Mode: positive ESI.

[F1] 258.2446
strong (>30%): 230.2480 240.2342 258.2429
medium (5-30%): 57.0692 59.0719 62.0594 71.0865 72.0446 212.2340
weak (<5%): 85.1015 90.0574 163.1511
Likely formula C15H31NO2 ([M+H]+, ion C15H32NO2+). Likely class: Carboxylic acids and derivatives. RT 16.5 min.
Ranked candidates for C15H31NO2 [M+H]+: CCCCCCCCCCCCN(C=O)CCO (in silico) 20%; not listed 80%
Fragment ions: 258.2429 = precursor; 230.2480 = C14H32NO+; 85.1015 = C6H13+; 72.0446 = C3H6NO+; 71.0865 = C5H11+; 62.0594 = C2H8NO+; 57.0692 = C4H9+

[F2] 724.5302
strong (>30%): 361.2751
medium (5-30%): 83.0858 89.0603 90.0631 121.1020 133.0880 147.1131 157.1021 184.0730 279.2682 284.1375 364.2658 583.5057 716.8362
Composition C41H75NO7P+; not identified further. Likely class: Glycerophospholipids. RT 15.6 min.
Fragment ions: 364.2658 = C25H34NO+; 361.2751 = C23H37O3+; 279.2682 = C19H35O+; 184.0730 = C5H15NO4P+; 157.1021 = C12H13+; 121.1020 = C9H13+; 83.0858 = C6H11+

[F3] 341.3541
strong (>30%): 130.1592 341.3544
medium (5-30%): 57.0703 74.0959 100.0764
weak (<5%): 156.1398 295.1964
Likely formula C21H44N2O ([M+H]+, ion C21H45N2O+). Likely class: Organic carbonic acids and derivatives. RT 17.2 min.
Ranked candidates for C21H44N2O [M+H]+: 1,1-dibutyl-3-dodecylurea, CCCCCCCCCCCCNC(=O)N(CCCC)CCCC 48%; not listed 52%
Fragment ions: 341.3544 = precursor; 130.1592 = C8H20N+; 100.0764 = C5H10NO+; 74.0959 = C4H12N+; 57.0703 = C4H9+

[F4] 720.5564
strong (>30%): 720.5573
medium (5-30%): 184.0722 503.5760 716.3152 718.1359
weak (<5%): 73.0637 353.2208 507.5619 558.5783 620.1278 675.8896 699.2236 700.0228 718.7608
Level 3: PC 31:0 | C39H78NO8P | [M+H]+. RT 15.3 min.
Fragment ions: 720.5573 = precursor; 353.2208 = C19H31NO5+•

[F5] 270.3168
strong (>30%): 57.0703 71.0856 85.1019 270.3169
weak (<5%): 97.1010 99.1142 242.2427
Composition C18H40N+; not identified further. Likely class: Organonitrogen compounds. RT 16.5 min.
Fragment ions: 270.3169 = precursor; 97.1010 = C7H13+; 85.1019 = C6H13+; 71.0856 = C5H11+; 57.0703 = C4H9+

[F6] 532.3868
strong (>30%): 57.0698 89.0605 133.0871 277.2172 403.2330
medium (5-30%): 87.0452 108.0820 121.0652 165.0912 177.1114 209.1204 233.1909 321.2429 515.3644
Composition C28H54NO8+; not identified further. Likely class: Benzene and substituted derivatives. RT 16.6 min.
Fragment ions: 403.2330 = C20H35O8+; 277.2172 = C18H29O2+; 233.1909 = C16H25O+; 209.1204 = C15H15N+•; 165.0912 = C10H13O2+; 121.0652 = C8H9O+; 87.0452 = C4H7O2+; 57.0698 = C4H9+

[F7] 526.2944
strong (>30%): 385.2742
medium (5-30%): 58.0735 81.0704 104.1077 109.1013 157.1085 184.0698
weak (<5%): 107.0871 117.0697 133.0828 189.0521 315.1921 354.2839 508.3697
Composition C27H45NO7P+; not identified further. RT 17.0 min.
Fragment ions: 385.2742 = C25H37O3+; 315.1921 = C13H32O6P+; 189.0521 = C4H14O6P+; 117.0697 = C9H9+; 109.1013 = C8H13+; 104.1077 = C5H14NO+; 81.0704 = C6H9+

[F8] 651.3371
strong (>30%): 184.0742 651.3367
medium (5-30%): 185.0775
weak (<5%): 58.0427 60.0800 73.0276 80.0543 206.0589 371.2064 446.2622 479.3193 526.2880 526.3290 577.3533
Unknown. RT 16.2 min.

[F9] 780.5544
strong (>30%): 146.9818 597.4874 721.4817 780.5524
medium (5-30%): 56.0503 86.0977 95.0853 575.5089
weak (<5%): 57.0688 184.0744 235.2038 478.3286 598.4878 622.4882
Likely formula C42H80NO8P ([M+Na]+, ion C42H80NNaO8P+). Likely class: Glycerophospholipids. RT 16.1 min.
Fragment ions: 780.5524 = precursor; 721.4817 = C39H71NaO8P+; 575.5089 = C40H65NO+•; 235.2038 = C14H28NaO+; 146.9818 = C2H5NaO4P+; 95.0853 = C7H11+; 56.0503 = C3H6N+

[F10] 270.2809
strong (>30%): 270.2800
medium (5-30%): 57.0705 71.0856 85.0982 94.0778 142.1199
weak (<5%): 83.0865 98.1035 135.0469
Composition C17H36NO+; not identified further. RT 17.3 min.
Fragment ions: 270.2800 = precursor; 83.0865 = C6H11+; 71.0856 = C5H11+; 57.0705 = C4H9+

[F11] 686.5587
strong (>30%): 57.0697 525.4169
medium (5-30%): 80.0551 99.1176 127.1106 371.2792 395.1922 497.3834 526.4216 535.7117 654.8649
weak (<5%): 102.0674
Likely formula C39H72O8 ([M+NH4]+, ion C39H76NO8+). RT 16.0 min.
Ranked candidates for C39H72O8 [M+NH4]+: CCCCCCCCCC(=O)OCC(COC(=O)C(CC)CCCC)(COC(=O)C(CC)CCCC)COC(=O)C(CC)CCCC (in silico) 13%; not listed 87%
Fragment ions: 525.4169 = C31H57O6+; 497.3834 = C29H53O6+; 371.2792 = C21H39O5+; 99.1176 = C7H15+; 57.0697 = C4H9+

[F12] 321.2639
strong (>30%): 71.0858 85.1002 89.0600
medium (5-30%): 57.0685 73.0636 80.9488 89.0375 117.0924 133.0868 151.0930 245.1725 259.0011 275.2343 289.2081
Likely formula C17H36O5 ([M+H]+, ion C17H37O5+). Likely class: Organooxygen compounds. RT 15.9 min.
Ranked candidates for C17H36O5 [M+H]+: 2-[2-[2-(2-nonoxyethoxy)ethoxy]ethoxy]ethanol, CCCCCCCCCOCCOCCOCCOCCO 30%; 2-[2-[2-[2-(3-methyloctoxy)ethoxy]ethoxy]ethoxy]ethanol, CCCCCC(C)CCOCCOCCOCCOCCO 6%; 2-[2-[2-[2-(6-methyloctoxy)ethoxy]ethoxy]ethoxy]ethanol, CCC(C)CCCCCOCCOCCOCCOCCO 4%; 2-[2-[2-[2-(2-methyloctoxy)ethoxy]ethoxy]ethoxy]ethanol, CCCCCCC(C)COCCOCCOCCOCCO 4%; not listed 56%
Fragment ions: 71.0858 = C5H11+

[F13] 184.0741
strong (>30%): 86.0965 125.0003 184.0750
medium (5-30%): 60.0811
[M]+ of C5H15NO4P: Phosphocholine, C[N+](C)(C)CCOP(=O)([O-])O. RT 17.4 min.
Ranked candidates for C5H14NO4P [M]+: Phosphocholine, C[N+](C)(C)CCOP(=O)([O-])O 96%; not listed 4%
Fragment ions: 184.0750 = precursor; 125.0003 = C2H6O4P+; 86.0965 = C5H12N+; 60.0811 = C3H10N+ protonated trimethylamine

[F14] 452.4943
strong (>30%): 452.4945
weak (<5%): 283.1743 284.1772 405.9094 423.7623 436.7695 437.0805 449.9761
Not annotated. RT 17.4 min.

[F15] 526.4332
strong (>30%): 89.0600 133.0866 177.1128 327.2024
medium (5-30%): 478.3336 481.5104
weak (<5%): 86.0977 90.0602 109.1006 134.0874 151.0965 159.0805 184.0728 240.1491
Likely formula C27H56O8 ([M+NH4]+, ion C27H60NO8+). Likely class: Organooxygen compounds. RT 17.7 min.
Ranked candidates for C27H56O8 [M+NH4]+: CCCCCCCCCCCCCOCCOCCOCCOCCOCCOCCOCCO 19%; CCCCCCCCCCCC(C)OCCOCCOCCOCCOCCOCCOCCO (in silico) 10%; not listed 71%
Fragment ions: 327.2024 = C14H31O8+

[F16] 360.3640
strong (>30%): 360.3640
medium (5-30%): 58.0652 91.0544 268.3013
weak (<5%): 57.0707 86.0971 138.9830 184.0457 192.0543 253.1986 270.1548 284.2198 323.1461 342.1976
[M]+ of C25H46N: Cetalkonium, CCCCCCCCCCCCCCCC[N+](C)(C)Cc1ccccc1, or an isomer much like it. Likely class: Benzene and substituted derivatives. RT 16.1 min.
Ranked candidates for C25H46N [M]+: Cetalkonium, CCCCCCCCCCCCCCCC[N+](C)(C)Cc1ccccc1 94%; not listed 6%
Fragment ions: 360.3640 = precursor; 268.3013 = C18H38N+; 91.0544 = C7H7+; 58.0652 = C3H8N+

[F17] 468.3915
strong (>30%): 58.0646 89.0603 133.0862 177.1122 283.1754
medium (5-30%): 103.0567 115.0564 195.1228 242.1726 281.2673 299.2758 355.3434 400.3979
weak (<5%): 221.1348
Composition C24H54NO7+; not identified further. RT 17.3 min.
Fragment ions: 283.1754 = C12H27O7+; 195.1228 = C8H19O5+

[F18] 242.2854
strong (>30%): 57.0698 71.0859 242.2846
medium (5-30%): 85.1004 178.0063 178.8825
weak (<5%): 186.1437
Composition C16H36N+; not identified further. Likely class: Organonitrogen compounds. RT 16.0 min.
Fragment ions: 242.2846 = precursor; 85.1004 = C6H13+; 71.0859 = C5H11+; 57.0698 = C4H9+

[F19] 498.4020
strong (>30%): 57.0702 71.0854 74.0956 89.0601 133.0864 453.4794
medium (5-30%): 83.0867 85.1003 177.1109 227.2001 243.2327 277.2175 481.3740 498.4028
Composition C25H56NO8+; not identified further. RT 17.1 min.
Fragment ions: 498.4028 = precursor; 481.3740 = C25H53O8+; 243.2327 = C15H31O2+; 227.2001 = C14H27O2+; 133.0864 = C6H13O3+; 89.0601 = C4H9O2+; 85.1003 = C6H13+; 83.0867 = C6H11+; 71.0854 = C5H11+; 57.0702 = C4H9+

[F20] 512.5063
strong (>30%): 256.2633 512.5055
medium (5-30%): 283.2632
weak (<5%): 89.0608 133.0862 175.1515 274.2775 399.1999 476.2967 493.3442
Composition C32H66NO3+; not identified further. RT 17.6 min.
Fragment ions: 512.5055 = precursor; 283.2632 = C18H35O2+; 256.2633 = C16H34NO+

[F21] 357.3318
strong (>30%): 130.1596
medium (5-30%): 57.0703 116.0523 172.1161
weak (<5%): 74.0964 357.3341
Likely formula C21H44N2S ([M+H]+, ion C21H45N2S+). Likely class: Thioureas. RT 17.4 min.
Ranked candidates for C21H44N2S [M+H]+: CCCCCCCCCCCCNC(=S)N(CCCC)CCCC (in silico) 22%; not listed 78%
Fragment ions: 357.3341 = precursor; 172.1161 = C9H18NS+; 130.1596 = C8H20N+; 116.0523 = C5H10NS+; 57.0703 = C4H9+

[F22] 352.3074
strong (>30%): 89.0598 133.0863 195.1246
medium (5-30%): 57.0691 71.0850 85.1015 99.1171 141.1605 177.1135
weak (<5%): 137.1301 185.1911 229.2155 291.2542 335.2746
Likely formula C18H38O5 ([M+NH4]+, ion C18H42NO5+). Likely class: Organooxygen compounds. RT 16.5 min.
Ranked candidates for C18H38O5 [M+NH4]+: 2-[2-[2-(2-decoxyethoxy)ethoxy]ethoxy]ethanol, CCCCCCCCCCOCCOCCOCCOCCO 37%; 2-[2-[2-[2-(8-methylnonoxy)ethoxy]ethoxy]ethoxy]ethanol, CC(C)CCCCCCCOCCOCCOCCOCCO 5%; not listed 58%
Fragment ions: 291.2542 = C16H35O4+; 185.1911 = C12H25O+; 99.1171 = C7H15+; 85.1015 = C6H13+; 71.0850 = C5H11+; 57.0691 = C4H9+

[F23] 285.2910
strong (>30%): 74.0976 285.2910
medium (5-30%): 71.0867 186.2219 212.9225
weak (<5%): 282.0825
Unassigned. RT 17.5 min.

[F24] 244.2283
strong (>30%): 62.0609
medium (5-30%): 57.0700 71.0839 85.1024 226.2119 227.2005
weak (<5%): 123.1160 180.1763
Neutral formula C14H29NO2 ([M+H]+); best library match N-lauroylethanolamine, SMILES CCCCCCCCCCCC(=O)NCCO. The spectrum does not place double bonds or branches. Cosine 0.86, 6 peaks. RT 15.8 min.
Fragment ions: 227.2005 = C14H27O2+; 62.0609 = C2H8NO+; 57.0700 = C4H9+

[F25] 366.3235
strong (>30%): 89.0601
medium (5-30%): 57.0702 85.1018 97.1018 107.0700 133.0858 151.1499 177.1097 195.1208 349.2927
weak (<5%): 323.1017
Likely formula C19H40O5 ([M+NH4]+, ion C19H44NO5+). Likely class: Organooxygen compounds. RT 17.0 min.
Ranked candidates for C19H40O5 [M+NH4]+: 2-[2-[2-(2-undecoxyethoxy)ethoxy]ethoxy]ethanol, CCCCCCCCCCCOCCOCCOCCOCCO 50%; 2-[2-[2-[2-(9-methyldecoxy)ethoxy]ethoxy]ethoxy]ethanol, CC(C)CCCCCCCCOCCOCCOCCOCCO 4%; not listed 46%
Fragment ions: 107.0700 = C4H11O3+; 97.1018 = C7H13+; 85.1018 = C6H13+; 57.0702 = C4H9+

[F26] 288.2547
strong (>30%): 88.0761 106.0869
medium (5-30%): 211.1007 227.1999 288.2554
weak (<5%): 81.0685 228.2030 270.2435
C16H33NO3, seen as [M+H]+. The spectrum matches Lauryl diethanolamide, CCCCCCCCCCCC(=O)N(CCO)CCO (MSI level 2). Chain isomers are possible. Belongs to Fatty Acyls. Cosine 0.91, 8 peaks. RT 15.6 min.
Fragment ions: 288.2554 = precursor; 270.2435 = C16H32NO2+; 227.1999 = C14H27O2+; 106.0869 = C4H12NO2+; 88.0761 = C4H10NO+

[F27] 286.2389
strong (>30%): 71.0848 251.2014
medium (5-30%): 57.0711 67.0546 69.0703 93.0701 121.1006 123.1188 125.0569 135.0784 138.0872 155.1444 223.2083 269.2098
Composition C16H32NO3+; not identified further. RT 15.7 min.
Fragment ions: 251.2014 = C16H27O2+; 121.1006 = C9H13+; 93.0701 = C7H9+; 71.0848 = C5H11+; 69.0703 = C5H9+; 67.0546 = C5H7+

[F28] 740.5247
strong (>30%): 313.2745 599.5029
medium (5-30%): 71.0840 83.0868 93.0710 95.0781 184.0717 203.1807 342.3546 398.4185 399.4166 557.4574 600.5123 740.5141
Composition C41H75NO8P+; not identified further. Likely class: Glycerophospholipids. RT 17.5 min.
Fragment ions: 600.5123 = C35H71NO4P+; 599.5029 = C39H67O4+; 557.4574 = C36H61O4+; 313.2745 = C19H37O3+; 203.1807 = C15H23+; 93.0710 = C7H9+

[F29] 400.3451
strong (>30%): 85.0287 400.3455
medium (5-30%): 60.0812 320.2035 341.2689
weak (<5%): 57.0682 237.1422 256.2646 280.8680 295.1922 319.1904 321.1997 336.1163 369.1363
Lipid: CAR 16:0 (C23H45NO4, [M+H]+). RT 16.1 min.
Fragment ions: 400.3455 = precursor; 341.2689 = C20H37O4+; 256.2646 = C16H34NO+; 85.0287 = C4H5O2+; 60.0812 = C3H10N+

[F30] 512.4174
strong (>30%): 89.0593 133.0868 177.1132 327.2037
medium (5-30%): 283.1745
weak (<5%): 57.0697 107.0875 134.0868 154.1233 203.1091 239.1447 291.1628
Likely formula C26H54O8 ([M+NH4]+, ion C26H58NO8+). RT 17.3 min.
Ranked candidates for C26H54O8 [M+NH4]+: Dodecylheptaglycol, CCCCCCCCCCCCOCCOCCOCCOCCOCCOCCOCCO 30%; CCCCCCCCCCC(C)OCCOCCOCCOCCOCCOCCOCCO (in silico) 5%; not listed 65%
Fragment ions: 327.2037 = C14H31O8+; 283.1745 = C12H27O7+; 177.1132 = C8H17O4+; 154.1233 = C9H16NO+; 133.0868 = C6H13O3+; 89.0593 = C4H9O2+

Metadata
Sample origin: Mus musculus
MS platform: 6545 Q-TOF LC/MS
Run details: extract: chloroform-methanol-water (1:3:1); material: bronchoalveolar lavage fluid; treatment: sham; latitude and longitude as deposited: 40.00 N, 83.02 W; health: ARDS (acute respiratory distress syndrome)
Title: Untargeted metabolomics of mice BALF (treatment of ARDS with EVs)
